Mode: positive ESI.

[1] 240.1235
198.112:100[C10H16NO3+ (C2H2O lost)] 152.106:16[C9H14NO+ (C3H4O3 lost)] 240.127:11 199.113:9 170.120:4 84.044:4 166.063:4 142.053:3 96.045:3 225.161:3 119.083:3 89.060:2 111.949:2 110.063:2 157.089:2 175.149:2 116.970:2 137.009:2
Assignment: Likely formula C12H17NO4 ([M+H]+, ion C12H18NO4+). Likely class: Carboxylic acids and derivatives. Elutes at 201 s.

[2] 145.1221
145.121:100[precursor] 89.059:81 103.074:29[C5H11O2+ (C3H6 lost)] 83.048:14[C5H7O+ (C3H10O lost)] 84.961:14 90.059:11 101.058:9[C5H9O2+ (C3H8 lost)] 121.969:9 121.087:9 85.040:8 127.043:7 97.070:7 99.052:7 83.087:6[C6H11+ (C2H6O2 lost)] 133.998:6 85.056:6 86.053:6 102.972:6
Assignment: Likely formula C8H16O2 ([M+H]+, ion C8H17O2+). Elutes at 213 s.
Possible structures for C8H16O2 [M+H]+ (probability): octanoate, CCCCCCCC(=O)O: 0.38; Methyl heptanoate, CCCCCCC(=O)OC: 0.07; other: 0.55

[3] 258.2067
132.102:100[C6H14NO2+] 86.096:68[C5H12N+] 127.111:16[C8H15O+] 212.202:5[C13H26NO+ (CH2O2 lost)] 133.107:5 87.099:3 258.208:2[precursor] 251.130:1 97.034:1 182.996:1 229.156:1 132.148:1 214.134:1
Assignment: Likely formula C14H27NO3 ([M+H]+, ion C14H28NO3+). Likely class: Carboxylic acids and derivatives. Elutes at 230 s.
Possible structures for C14H27NO3 [M+H]+ (probability): Leu-C8:0, CCCCCCCC(=O)NC(CC(C)C)C(=O)O: 0.14; 3-methyl-2-(octanoylamino)pentanoic acid, CCCCCCCC(=O)NC(C(=O)O)C(C)CC (in silico): 0.06; other: 0.80

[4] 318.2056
166.087:100[C9H12NO2+] 120.081:71[C8H10N+] 167.091:14 93.070:12[C7H9+] 110.069:8 215.181:7[C16H23+] 116.070:7[C5H10NO2+] 191.088:7 290.101:6 252.105:6 210.895:5 221.061:5 165.036:5 272.136:5 83.086:5[C6H11+] 122.094:5 86.097:5[C5H12N+] 171.984:5
Assignment: Ion formula C19H28NO3+; adduct and structure open. Likely class: Carboxylic acids and derivatives. Elutes at 254 s.

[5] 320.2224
166.087:100[C9H12NO2+ (*NC(Cc1ccccc1)C(=O)O)] 120.080:69[C8H10N+ phenylalanine immonium] 167.088:10 155.143:8[C10H19O+ (*C(=O)CCCCCCCCC)] 95.085:6[C7H11+] 85.101:3[C6H13+] 107.050:3 81.063:3 121.083:2 149.061:2[C9H9O2+ (*C(Cc1ccccc1)C(=O)O)] 317.107:2 156.067:2 302.208:1[C19H28NO2+ (H2O lost)] 152.011:1 200.943:1 272.103:1 213.908:1 239.039:1
Assignment: C19H29NO3, seen as [M+H]+. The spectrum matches Phe-C10:0, C(Cc1ccccc1)(NC(=O)CCCCCCCCC)C(=O)O (MSI level 2). Elutes at 277 s.

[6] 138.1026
138.102:100[precursor] 121.076:14[C7H9N2+ (NH3 lost)] 122.085:9 96.047:6 119.069:5
Assignment: Likely formula C7H11N3 ([M+H]+, ion C7H12N3+). Elutes at 566 s.
Possible structures for C7H11N3 [M+H]+ (probability): (4,5-dimethyl-2-pyridinyl)hydrazine, Cc1cnc(NN)cc1C: 0.10; 6-hydrazinyl-2-methylcyclohexa-2,4-dien-1-imine, CC1=CC=CC(NN)C1=N: 0.05; other: 0.85

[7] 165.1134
124.087:100[C6H10N3+ (C2H3N lost)] 165.112:63[precursor] 148.087:44[C8H10N3+ (NH3 lost)] 125.082:15[C5H9N4+ (C3H4 lost)] 107.058:15 83.062:12 123.090:10 111.064:6 108.069:6 126.094:5 109.076:5[C6H9N2+ (C2H4N2 lost)] 84.044:4 149.082:4[C7H9N4+ (CH4 lost)] 138.091:4 147.093:4 136.077:4 96.054:3 83.041:3
Assignment: Ion formula C8H13N4+; adduct and structure open. Elutes at 602 s.

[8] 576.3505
576.352:100[precursor] 326.210:74 251.151:40 223.158:30 110.071:24[C5H8N3+] 211.142:24 183.151:24[C10H19N2O+] 178.137:23 461.292:22 116.070:10[C5H10NO2+] 212.150:8[C9H18N5O+] 327.217:8 439.288:8[C22H39N4O5+] 138.065:7[C6H8N3O+] 462.291:6[C25H40N3O5+] 252.155:5 224.157:5 221.119:4[C13H17O3+]
Assignment: Likely formula C28H45N7O6 ([M+H]+, ion C28H46N7O6+). Likely class: Polypeptides. Elutes at 672 s.
Possible structures for C28H45N7O6 [M+H]+ (probability): CC(C)CC(NC(=O)C1CCCN1C(=O)C(CC(C)C)NC(=O)C(N)Cc1cnc[nH]1)C(=O)N1CCCC1C(=O)O: 0.13; CCC(C)C(NC(=O)C1CCCN1C(=O)C(NC(=O)C(N)Cc1cnc[nH]1)C(C)CC)C(=O)N1CCCC1C(=O)O (in silico): 0.04; CCC(C)C(NC(=O)C(N)Cc1cnc[nH]1)C(=O)N1CCCC1C(=O)NC(CC(C)C)C(=O)N1CCCC1C(=O)O (in silico): 0.03; other: 0.80

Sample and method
Sample origin: Escherichia coli
MS platform: maXis 4G
Medium: tryptic soy broth
Extract: solid-phase extraction, methanol eluate
Material: culture supernatant
Data set: AMG Bloom Attack
Accession: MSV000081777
